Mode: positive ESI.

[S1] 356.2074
83.086;9 <C6H11+>
111.081;7 <C7H11O+>
117.055;45 <C5H9O3+>
121.065;3
129.091;11 <C7H13O2+>
143.107;4
147.044;3
151.076;4 <C9H11O2+>
163.112;3
177.055;27 <C10H9O3+ (loss of C8H21NO3)>
189.128;4 <C13H17O+ (loss of C5H13NO5)>
211.096;3
219.139;27 <C14H19O2+ (loss of C4H11NO4)>
255.087;4 <C12H15O6+ (loss of C6H15N)>
261.149;11 <C16H21O3+ (loss of C2H9NO3)>
279.160;18 <C16H23O4+ (loss of C2H7NO2)>
307.155;4
321.171;100 <C18H25O5+ (loss of H2O + NH3)>
Identity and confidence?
Composition C18H30NO6+; not identified further. It comes off at 550 s.

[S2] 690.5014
87.044;16 <C4H7O2+>
87.081;10 <C5H11O+>
89.060;100 <C4H9O2+>
101.060;11 <C5H9O2+>
101.096;8 <C6H13O+>
103.076;68 <C5H11O2+>
115.112;33 <C7H15O+>
117.091;11 <C6H13O2+>
129.091;5 <C7H13O2+>
131.107;18 <C7H15O2+>
133.086;49
145.123;8 <C8H17O2+>
147.102;12 <C7H15O3+>
159.138;72 <C9H19O2+>
175.134;7 <C9H19O3+>
177.113;12 <C8H17O4+>
191.128;7 <C9H19O4+>
203.165;5 <C11H23O3+>
Best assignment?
Ion C33H72NO13+, likely [M+NH4]+ of C33H68O13; structure open. It comes off at 554 s.

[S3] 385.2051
85.101;17 <C6H13+>
95.086;10 <C7H11+>
117.070;13 <C9H9+>
131.086;19 <C10H11+>
145.101;25 <C11H13+>
151.022;12 <C8H7OS+>
153.001;10 <C7H5O2S+>
159.117;13 <C12H15+>
171.011;62 <C7H7O3S+>
185.027;100 <C8H9O3S+>
195.048;15 <C10H11O2S+ (loss of C10H22O3)>
199.043;58 <C9H11O3S+ (loss of C11H22O2)>
209.063;16 <C11H13O2S+ (loss of C9H20O3)>
213.058;37 <C10H13O3S+ (loss of C10H20O2)>
227.074;21 <C11H15O3S+ (loss of C9H18O2)>
241.090;12 <C12H17O3S+ (loss of C8H16O2)>
353.178;10 <C19H29O4S+ (loss of CH4O)>
371.190;68 <C19H31O5S+ (loss of CH2)>
What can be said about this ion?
Ion C20H33O5S+, likely [M+H]+ of C20H32O5S; structure open. It comes off at 556 s.

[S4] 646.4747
87.044;15 <C4H7O2+>
87.081;13 <C5H11O+>
89.060;100 <C4H9O2+>
101.060;12 <C5H9O2+>
101.096;7 <C6H13O+>
103.076;86 <C5H11O2+>
115.112;41 <C7H15O+>
117.091;13 <C6H13O2+>
129.091;6 <C7H13O2+>
131.107;17 <C7H15O2+>
133.086;56
145.123;8 <C8H17O2+>
147.102;14 <C7H15O3+>
159.138;92 <C9H19O2+>
173.154;7 <C10H21O2+>
175.133;7 <C9H19O3+>
177.112;16 <C8H17O4+>
191.128;9 <C9H19O4+>
What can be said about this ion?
Ion C31H68NO12+, likely [M+NH4]+ of C31H64O12; structure open. It comes off at 559 s.

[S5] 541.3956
81.070;4
85.065;4 <C5H9O+>
87.044;10 <C4H7O2+>
87.081;12 <C5H11O+>
89.060;64 <C4H9O2+>
101.060;15 <C5H9O2+>
101.096;7 <C6H13O+>
103.076;100 <C5H11O2+>
115.112;24 <C7H15O+>
117.091;7 <C6H13O2+>
129.091;4
131.107;13 <C7H15O2+>
133.086;17
145.123;8 <C8H17O2+>
147.102;16 <C7H15O3+>
159.138;71 <C9H19O2+>
161.118;4
191.128;4 <C9H19O4+>
Annotation?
Composition C27H57O10+; not identified further. Class: Organooxygen compounds. It comes off at 560 s.

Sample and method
Source given for the study: environmental samples
Instrument: Q Exactive
This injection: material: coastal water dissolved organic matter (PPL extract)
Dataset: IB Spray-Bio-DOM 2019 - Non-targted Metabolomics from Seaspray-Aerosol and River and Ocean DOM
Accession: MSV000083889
